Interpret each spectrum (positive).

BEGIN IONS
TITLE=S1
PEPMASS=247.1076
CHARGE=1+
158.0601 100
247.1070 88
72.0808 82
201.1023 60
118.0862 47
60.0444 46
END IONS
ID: Likely formula C13H14N2O3 ([M+H]+, ion C13H15N2O3+). Estimated probability 0.91.
Peaks:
- 247.1070: C13H15N2O3+ precursor
- 201.1023: C12H13N2O+ (loss of CH2O2)
- 158.0601: C10H8NO+ (loss of C3H7NO2)
- 72.0808: C4H10N+
- 60.0444: C2H6NO+

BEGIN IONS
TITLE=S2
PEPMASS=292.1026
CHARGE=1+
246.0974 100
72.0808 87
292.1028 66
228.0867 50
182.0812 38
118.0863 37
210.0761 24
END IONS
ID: Composition C11H18NO8+; not identified further. Class: Carboxylic acids and derivatives. Estimated probability 1.00.
Peaks:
- 292.1028: C11H18NO8+ precursor
- 246.0974: C10H16NO6+ (loss of CH2O2)
- 228.0867: C10H14NO5+ (loss of CH2O2 + H2O)
- 210.0761: C10H12NO4+ (loss of CH6O4)
- 182.0812: C9H12NO3+
- 118.0863: C5H12NO2+
- 72.0808: C4H10N+

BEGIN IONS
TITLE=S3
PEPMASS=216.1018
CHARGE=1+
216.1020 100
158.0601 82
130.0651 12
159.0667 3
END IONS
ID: Likely formula C13H13NO2 ([M+H]+, ion C13H14NO2+). Estimated probability 0.98.
Peaks:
- 216.1020: C13H14NO2+ precursor
- 158.0601: C10H8NO+ (loss of C3H6O)
- 130.0651: C9H8N+ (loss of C4H6O2)

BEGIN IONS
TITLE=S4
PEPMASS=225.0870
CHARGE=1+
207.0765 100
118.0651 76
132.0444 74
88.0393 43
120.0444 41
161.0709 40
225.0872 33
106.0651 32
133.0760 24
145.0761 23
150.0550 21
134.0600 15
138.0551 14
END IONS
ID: Composition C10H13N2O4+; not identified further. Class: Carboxylic acids and derivatives. Estimated probability 1.00.
Peaks:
- 225.0872: C10H13N2O4+ precursor
- 207.0765: C10H11N2O3+ (loss of H2O)
- 161.0709: C9H9N2O+ (loss of CH2O2 + H2O)
- 150.0550: C8H8NO2+ (loss of C2H5NO2)
- 145.0761: C9H9N2+ (loss of CH4O4)
- 138.0551: C7H8NO2+ (loss of C3H5NO2)
- 134.0600: C8H8NO+ (loss of C2H5NO3)
- 133.0760: C8H9N2+ (loss of C2H4O4)
- 132.0444: C8H6NO+ (loss of C2H7NO3)
- 120.0444: C7H6NO+
- 118.0651: C8H8N+
- 106.0651: C7H8N+
- 88.0393: C3H6NO2+

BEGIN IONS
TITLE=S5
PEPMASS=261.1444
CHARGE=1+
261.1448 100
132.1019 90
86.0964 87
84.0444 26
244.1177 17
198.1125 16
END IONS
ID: C11H20N2O5, seen as [M+H]+. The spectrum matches gamma-Glutamylleucine, C(=O)(O)C(N)CCC(=O)NC(CC(C)C)C(=O)O (MSI level 2). Regioisomers cannot be ruled out by MS2.
Peaks:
- 261.1448: C11H21N2O5+ precursor
- 244.1177: C11H18NO5+ (loss of NH3)
- 198.1125: C10H16NO3+ (loss of CH5NO2)
- 132.1019: C6H14NO2+
- 86.0964: C5H12N+
- 84.0444: C4H6NO+

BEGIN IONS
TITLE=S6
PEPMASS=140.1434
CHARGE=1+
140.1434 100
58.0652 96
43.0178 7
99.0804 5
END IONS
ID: Composition C9H18N+; not identified further. Estimated probability 1.00.
Peaks:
- 140.1434: C9H18N+ precursor
- 58.0652: C3H8N+ (loss of C6H10)
Structure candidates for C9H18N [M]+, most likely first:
- 4-ethylidene-1,1-dimethylpiperidin-1-ium, CC=C1CC[N+](C)(C)CC1 (0.05)
- 1,1,4-trimethyl-2,3,6,7-tetrahydroazepin-1-ium, CC1=CCC[N+](C)(C)CC1 (0.04)
- 1,1,3,5-tetramethyl-3,6-dihydro-2H-pyridin-1-ium, CC1=CC(C)C[N+](C)(C)C1 (0.04)
- CCC1=CCC[N+](C)(C)C1 (in silico) (0.04)
- other (0.83)

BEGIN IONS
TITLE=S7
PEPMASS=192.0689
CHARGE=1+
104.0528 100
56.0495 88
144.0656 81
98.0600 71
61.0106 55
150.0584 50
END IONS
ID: C7H13NO3S, seen as [M+H]+. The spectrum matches N-acetyl-dl-methionine, CSCCC(N=C(C)O)C(=O)O (MSI level 2). Could also be CCCC(=O)NC(CS)C(=O)O.
Peaks:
- 150.0584: C5H12NO2S+ (loss of C2H2O)
- 144.0656: C6H10NO3+ (loss of CH4S)
- 104.0528: C4H10NS+ (loss of C3H4O3)
- 98.0600: C5H8NO+ (loss of C2H6O2S)
- 61.0106: C2H5S+
- 56.0495: C3H6N+

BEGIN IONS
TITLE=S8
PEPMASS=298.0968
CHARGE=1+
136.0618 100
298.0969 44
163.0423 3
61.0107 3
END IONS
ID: Level 2: 5'-methylthioadenosine | C11H15N5O3S | [M+H]+ | CSCC1OC(n2cnc3c(N)ncnc32)C(O)C1O.
Peaks:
- 298.0969: C11H16N5O3S+ precursor
- 163.0423: C6H11O3S+
- 136.0618: C5H6N5+ protonated adenine
- 61.0107: C2H5S+

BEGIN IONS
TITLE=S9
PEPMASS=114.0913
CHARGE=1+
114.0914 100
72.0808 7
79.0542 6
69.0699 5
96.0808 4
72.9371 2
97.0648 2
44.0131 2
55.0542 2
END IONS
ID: Composition C6H12NO+; not identified further. Estimated probability 1.00.
Peaks:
- 114.0914: C6H12NO+ precursor
- 97.0648: C6H9O+ (loss of NH3)
- 96.0808: C6H10N+ (loss of H2O)
- 79.0542: C6H7+ (loss of H2O + NH3)
- 72.0808: C4H10N+ (loss of C2H2O)
- 69.0699: C5H9+ (loss of CH3NO)
- 55.0542: C4H7+ (loss of C2H5NO)
- 44.0131: CH2NO+ (loss of C5H10)

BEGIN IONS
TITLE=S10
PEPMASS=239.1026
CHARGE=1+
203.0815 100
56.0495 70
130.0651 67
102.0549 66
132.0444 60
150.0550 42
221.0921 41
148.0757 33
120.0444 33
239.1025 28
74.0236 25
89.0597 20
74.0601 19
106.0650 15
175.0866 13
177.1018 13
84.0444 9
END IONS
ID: Likely formula C11H14N2O4 ([M+H]+, ion C11H15N2O4+). Class: Carboxylic acids and derivatives. Estimated probability 1.00.
Peaks:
- 239.1025: C11H15N2O4+ precursor
- 221.0921: C11H13N2O3+ (loss of H2O)
- 203.0815: C11H11N2O2+ (loss of 2 H2O)
- 177.1018: C10H13N2O+ (loss of CH2O3)
- 175.0866: C10H11N2O+ (loss of CH2O2 + H2O)
- 150.0550: C8H8NO2+ (loss of C3H7NO2)
- 148.0757: C9H10NO+ (loss of C2H5NO3)
- 132.0444: C8H6NO+
- 130.0651: C9H8N+
- 120.0444: C7H6NO+
- 106.0650: C7H8N+
- 102.0549: C4H8NO2+
- 89.0597: C4H9O2+
- 84.0444: C4H6NO+
- 74.0601: C3H8NO+
- 74.0236: C2H4NO2+
- 56.0495: C3H6N+
Structure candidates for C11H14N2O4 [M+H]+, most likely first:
- NC(CCNc1ccccc1C(=O)O)C(=O)O (in silico) (0.22)
- other (0.78)

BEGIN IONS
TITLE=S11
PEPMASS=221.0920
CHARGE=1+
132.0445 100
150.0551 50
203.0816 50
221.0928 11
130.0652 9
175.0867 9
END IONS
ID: Composition C11H13N2O3+; not identified further. Estimated probability 1.00.
Peaks:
- 221.0928: C11H13N2O3+ precursor
- 203.0816: C11H11N2O2+ (loss of H2O)
- 175.0867: C10H11N2O+ (loss of CH2O2)
- 150.0551: C8H8NO2+ (loss of C3H5NO)
- 132.0445: C8H6NO+ (loss of C3H7NO2)
- 130.0652: C9H8N+ (loss of C2H5NO3)

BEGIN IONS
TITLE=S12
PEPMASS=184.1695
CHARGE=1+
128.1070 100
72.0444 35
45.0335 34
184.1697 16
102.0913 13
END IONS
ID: Composition C11H22NO+; not identified further. Estimated probability 0.99.
Peaks:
- 184.1697: C11H22NO+ precursor
- 128.1070: C7H14NO+ (loss of C4H8)
- 102.0913: C5H12NO+ (loss of C6H10)
- 72.0444: C3H6NO+
- 45.0335: C2H5O+

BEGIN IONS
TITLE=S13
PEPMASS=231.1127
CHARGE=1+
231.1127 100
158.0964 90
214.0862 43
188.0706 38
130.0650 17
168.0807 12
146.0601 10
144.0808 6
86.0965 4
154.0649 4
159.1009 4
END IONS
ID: Tetrahydroharman-3-carboxylic acid, C13H14N2O2, [M+H]+, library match (level 2). SMILES CC1NC(C(=O)O)Cc2c1[nH]c1ccccc21.
Peaks:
- 231.1127: C13H15N2O2+ precursor
- 214.0862: C13H12NO2+ (loss of NH3)
- 188.0706: C11H10NO2+ (loss of C2H5N)
- 168.0807: C12H10N+ (loss of CH5NO2)
- 158.0964: C11H12N+ (loss of C2H3NO2)
- 154.0649: C11H8N+ (loss of C2H7NO2)
- 146.0601: C9H8NO+ (loss of C4H7NO)
- 144.0808: C10H10N+ (loss of C3H5NO2)
- 130.0650: C9H8N+ indolylmethyl (quinolinium)

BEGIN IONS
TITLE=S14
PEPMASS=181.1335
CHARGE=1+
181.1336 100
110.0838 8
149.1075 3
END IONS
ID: Composition C10H17N2O+; not identified further. Possibly formed in the source. Estimated probability 0.94.
Peaks:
- 181.1336: C10H17N2O+ precursor
- 149.1075: C9H13N2+ (loss of CH4O)

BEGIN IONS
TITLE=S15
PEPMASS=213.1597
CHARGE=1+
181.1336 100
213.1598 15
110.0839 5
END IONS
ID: Likely formula C11H20N2O2 ([M+H]+, ion C11H21N2O2+). Estimated probability 0.94.
Peaks:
- 213.1598: C11H21N2O2+ precursor
- 181.1336: C10H17N2O+ (loss of CH4O)

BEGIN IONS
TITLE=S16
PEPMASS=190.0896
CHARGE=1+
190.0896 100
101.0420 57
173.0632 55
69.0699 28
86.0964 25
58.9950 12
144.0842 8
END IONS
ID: Likely formula C8H15NO2S ([M+H]+, ion C8H16NO2S+). Estimated probability 0.96.
Peaks:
- 190.0896: C8H16NO2S+ precursor
- 173.0632: C8H13O2S+ (loss of NH3)
- 144.0842: C7H14NS+ (loss of CH2O2)
- 101.0420: C5H9S+ (loss of C3H7NO2)
- 86.0964: C5H12N+
- 69.0699: C5H9+
- 58.9950: C2H3S+
Structure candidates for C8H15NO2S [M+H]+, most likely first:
- 2-(2-methylpropyl)-1,3-thiazolidine-4-carboxylic acid, CC(C)CC1NC(C(=O)O)CS1 (0.10)
- 2-butan-2-yl-1,3-thiazolidine-4-carboxylic acid, CCC(C)C1NC(C(=O)O)CS1 (0.10)
- 2-butyl-1,3-thiazolidine-4-carboxylic acid, CCCCC1NC(C(=O)O)CS1 (0.07)
- 2-(tert-butyl)-1,3-thiazolane-4-carboxylic acid, CC(C)(C)C1NC(C(=O)O)CS1 (0.04)
- 2,2-diethyl-1,3-thiazolidine-4-carboxylic acid, CCC1(CC)NC(C(=O)O)CS1 (0.03)
- other (0.66)

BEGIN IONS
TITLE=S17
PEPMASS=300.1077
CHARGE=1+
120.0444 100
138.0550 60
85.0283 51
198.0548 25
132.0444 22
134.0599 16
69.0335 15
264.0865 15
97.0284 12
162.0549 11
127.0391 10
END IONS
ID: Composition C13H18NO7+; not identified further. Estimated probability 1.00.
Peaks:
- 264.0865: C13H14NO5+ (loss of 2 H2O)
- 198.0548: C12H8NO2+
- 162.0549: C9H8NO2+
- 138.0550: C7H8NO2+
- 134.0599: C8H8NO+
- 132.0444: C8H6NO+
- 127.0391: C6H7O3+
- 120.0444: C7H6NO+
- 97.0284: C5H5O2+
- 85.0283: C4H5O2+
- 69.0335: C4H5O+

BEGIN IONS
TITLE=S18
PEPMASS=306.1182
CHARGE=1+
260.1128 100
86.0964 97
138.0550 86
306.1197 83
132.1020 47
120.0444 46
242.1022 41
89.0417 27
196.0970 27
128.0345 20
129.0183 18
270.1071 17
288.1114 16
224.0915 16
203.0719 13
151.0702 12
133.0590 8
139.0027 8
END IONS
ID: Composition C12H20NO8+; not identified further. Estimated probability 1.00.
Peaks:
- 306.1197: C12H20NO8+ precursor
- 260.1128: C11H18NO6+ (loss of CH2O2)
- 242.1022: C11H16NO5+ (loss of CH2O2 + H2O)
- 224.0915: C11H14NO4+ (loss of CH6O4)
- 196.0970: C10H14NO3+
- 138.0550: C7H8NO2+
- 132.1020: C6H14NO2+
- 129.0183: C5H5O4+
- 128.0345: C5H6NO3+
- 120.0444: C7H6NO+
- 86.0964: C5H12N+

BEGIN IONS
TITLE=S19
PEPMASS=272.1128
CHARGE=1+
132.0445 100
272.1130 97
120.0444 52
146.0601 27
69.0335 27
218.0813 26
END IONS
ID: Likely formula C12H17NO6 ([M+H]+, ion C12H18NO6+). Estimated probability 0.91.
Peaks:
- 272.1130: C12H18NO6+ precursor
- 218.0813: C12H12NO3+ (loss of 3 H2O)
- 146.0601: C9H8NO+
- 132.0445: C8H6NO+
- 120.0444: C7H6NO+
- 69.0335: C4H5O+
Structure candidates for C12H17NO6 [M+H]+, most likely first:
- O=C(O)c1ccccc1NCC(O)C(O)C(O)CO (0.43)
- other (0.57)

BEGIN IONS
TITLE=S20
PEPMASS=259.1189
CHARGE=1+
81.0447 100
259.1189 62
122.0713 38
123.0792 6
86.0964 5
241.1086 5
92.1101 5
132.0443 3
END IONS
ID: Likely formula C13H14N4O2 ([M+H]+, ion C13H15N4O2+). Estimated probability 0.76.
Peaks:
- 259.1189: C13H15N4O2+ precursor
- 241.1086: C13H13N4O+ (loss of H2O)
- 122.0713: C6H8N3+
- 81.0447: C4H5N2+
Structure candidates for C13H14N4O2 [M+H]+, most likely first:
- Cc1ncc(CNc2ccc(C(=O)O)cc2)c(N)n1 (in silico) (0.15)
- other (0.85)

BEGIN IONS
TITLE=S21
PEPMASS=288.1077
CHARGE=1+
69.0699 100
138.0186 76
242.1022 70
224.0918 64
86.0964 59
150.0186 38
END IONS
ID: Composition C12H18NO7+; not identified further. Estimated probability 0.91.
Peaks:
- 242.1022: C11H16NO5+ (loss of CH2O2)
- 224.0918: C11H14NO4+ (loss of CH2O2 + H2O)
- 150.0186: C7H4NO3+
- 138.0186: C6H4NO3+
- 86.0964: C5H12N+
- 69.0699: C5H9+

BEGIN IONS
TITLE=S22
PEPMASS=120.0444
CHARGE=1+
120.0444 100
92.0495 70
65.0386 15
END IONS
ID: Composition C7H6NO+; not identified further. Possibly formed in the source. Estimated probability 1.00.
Peaks:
- 120.0444: C7H6NO+ precursor
- 92.0495: C6H6N+ (loss of CO)
- 65.0386: C5H5+ (loss of C2HNO)

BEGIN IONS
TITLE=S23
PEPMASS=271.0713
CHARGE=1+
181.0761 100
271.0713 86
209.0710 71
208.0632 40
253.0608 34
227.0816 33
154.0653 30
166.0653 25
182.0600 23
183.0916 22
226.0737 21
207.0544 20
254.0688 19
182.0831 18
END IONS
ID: Likely formula C14H10N2O4 ([M+H]+, ion C14H11N2O4+). Estimated probability 0.88.
Peaks:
- 271.0713: C14H11N2O4+ precursor
- 254.0688: C14H10N2O3+•
- 253.0608: C14H9N2O3+ (loss of H2O)
- 227.0816: C13H11N2O2+ (loss of CO2)
- 226.0737: C13H10N2O2+•
- 209.0710: C13H9N2O+ (loss of CH2O3)
- 208.0632: C13H8N2O+•
- 207.0544: C13H7N2O+ (loss of CH2O2 + H2O)
- 183.0916: C12H11N2+ (loss of C2O4)
- 182.0831: C12H10N2+•
- 182.0600: C12H8NO+ (loss of C2H3NO3)
- 181.0761: C12H9N2+ (loss of C2H2O4)
- 166.0653: C12H8N+
- 154.0653: C11H8N+
Structure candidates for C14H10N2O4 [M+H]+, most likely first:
- 5,10-dihydrophenazine-2,7-dicarboxylic acid, O=C(O)c1ccc2c(c1)Nc1ccc(C(=O)O)cc1N2 (0.18)
- 5,5a-dihydrophenazine-1,6-dicarboxylic acid, O=C(O)C1=CC=CC2=Nc3c(cccc3C(=O)O)NC12 (0.12)
- 10H-phenazine-1,5-dicarboxylic acid, O=C(O)c1cccc2c1Nc1ccccc1N2C(=O)O (0.06)
- 1,10-phenanthroline-1,10-dicarboxylic acid, O=C(O)N1C=CC=c2ccc3c(c21)N(C(=O)O)C=CC=3 (0.03)
- other (0.61)

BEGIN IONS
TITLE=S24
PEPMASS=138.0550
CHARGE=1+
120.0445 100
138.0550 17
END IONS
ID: Composition C7H8NO2+; not identified further. Possibly formed in the source. Estimated probability 1.00.
Peaks:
- 138.0550: C7H8NO2+ precursor
- 120.0445: C7H6NO+ (loss of H2O)

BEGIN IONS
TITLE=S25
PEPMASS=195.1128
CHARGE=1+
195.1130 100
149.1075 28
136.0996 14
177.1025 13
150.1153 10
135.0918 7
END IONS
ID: Likely formula C10H14N2O2 ([M+H]+, ion C10H15N2O2+). Class: Diazines. Estimated probability 0.98.
Peaks:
- 195.1130: C10H15N2O2+ precursor
- 177.1025: C10H13N2O+ (loss of H2O)
- 150.1153: C9H14N2+•
- 149.1075: C9H13N2+ (loss of CH2O2)
- 136.0996: C8H12N2+•
- 135.0918: C8H11N2+ (loss of C2H4O2)

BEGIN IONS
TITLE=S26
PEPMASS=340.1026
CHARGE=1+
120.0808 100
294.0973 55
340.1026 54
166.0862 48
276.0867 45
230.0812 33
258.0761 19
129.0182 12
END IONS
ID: Likely formula C15H17NO8 ([M+H]+, ion C15H18NO8+). Estimated probability 0.98.
Peaks:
- 340.1026: C15H18NO8+ precursor
- 294.0973: C14H16NO6+ (loss of CH2O2)
- 276.0867: C14H14NO5+ (loss of CH2O2 + H2O)
- 258.0761: C14H12NO4+ (loss of CH6O4)
- 230.0812: C13H12NO3+
- 166.0862: C9H12NO2+
- 129.0182: C5H5O4+
- 120.0808: C8H10N+
Structure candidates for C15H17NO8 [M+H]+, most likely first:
- O=C(O)CC(O)(CC(=O)NC(Cc1ccccc1)C(=O)O)C(=O)O (0.25)
- O=C(O)CC(O)(CC(=O)O)C(=O)NC(Cc1ccccc1)C(=O)O (0.09)
- NC(Cc1ccccc1)C(=O)OC(CC(=O)O)(CC(=O)O)C(=O)O (0.04)
- other (0.62)

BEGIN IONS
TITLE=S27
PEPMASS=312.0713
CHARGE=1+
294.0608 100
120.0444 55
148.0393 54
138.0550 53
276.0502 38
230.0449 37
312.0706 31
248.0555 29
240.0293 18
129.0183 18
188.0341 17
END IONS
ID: Likely formula C13H13NO8 ([M+H]+, ion C13H14NO8+). Estimated probability 0.83.
Peaks:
- 312.0706: C13H14NO8+ precursor
- 294.0608: C13H12NO7+ (loss of H2O)
- 276.0502: C13H10NO6+ (loss of 2 H2O)
- 248.0555: C12H10NO5+ (loss of CH2O2 + H2O)
- 230.0449: C12H8NO4+ (loss of CH6O4)
- 188.0341: C10H6NO3+
- 148.0393: C8H6NO2+
- 138.0550: C7H8NO2+
- 129.0183: C5H5O4+
- 120.0444: C7H6NO+
Structure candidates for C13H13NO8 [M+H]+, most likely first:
- O=C(O)CC(O)(CC(=O)Nc1ccccc1C(=O)O)C(=O)O (in silico) (0.16)
- O=C(O)CC(O)(CC(=O)O)C(=O)Nc1ccccc1C(=O)O (in silico) (0.06)
- other (0.78)

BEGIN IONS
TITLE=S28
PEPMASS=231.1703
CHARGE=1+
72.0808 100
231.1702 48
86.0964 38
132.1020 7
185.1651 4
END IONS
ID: Likely formula C11H22N2O3 ([M+H]+, ion C11H23N2O3+). Class: Carboxylic acids and derivatives. Estimated probability 1.00.
Peaks:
- 231.1702: C11H23N2O3+ precursor
- 185.1651: C10H21N2O+ (loss of CH2O2)
- 132.1020: C6H14NO2+ (loss of C5H9NO)
- 86.0964: C5H12N+
- 72.0808: C4H10N+
Structure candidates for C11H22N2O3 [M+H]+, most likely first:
- Valylleucine, CC(C)CC(NC(=O)C(N)C(C)C)C(=O)O (0.08)
- ValylIsoleucine, CCC(C)C(NC(=O)C(N)C(C)C)C(=O)O (0.05)
- other (0.87)

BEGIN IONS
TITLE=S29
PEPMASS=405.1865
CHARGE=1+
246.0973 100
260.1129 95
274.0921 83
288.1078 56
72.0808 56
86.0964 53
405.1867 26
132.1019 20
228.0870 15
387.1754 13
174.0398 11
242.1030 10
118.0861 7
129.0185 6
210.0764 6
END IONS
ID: Likely formula C17H28N2O9 ([M+H]+, ion C17H29N2O9+). Estimated probability 1.00.
Peaks:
- 405.1867: C17H29N2O9+ precursor
- 387.1754: C17H27N2O8+ (loss of H2O)
- 288.1078: C12H18NO7+
- 274.0921: C11H16NO7+
- 260.1129: C11H18NO6+
- 246.0973: C10H16NO6+
- 242.1030: C11H16NO5+
- 228.0870: C10H14NO5+
- 210.0764: C10H12NO4+
- 174.0398: C6H8NO5+
- 132.1019: C6H14NO2+
- 129.0185: C5H5O4+
- 118.0861: C5H12NO2+
- 86.0964: C5H12N+
- 72.0808: C4H10N+
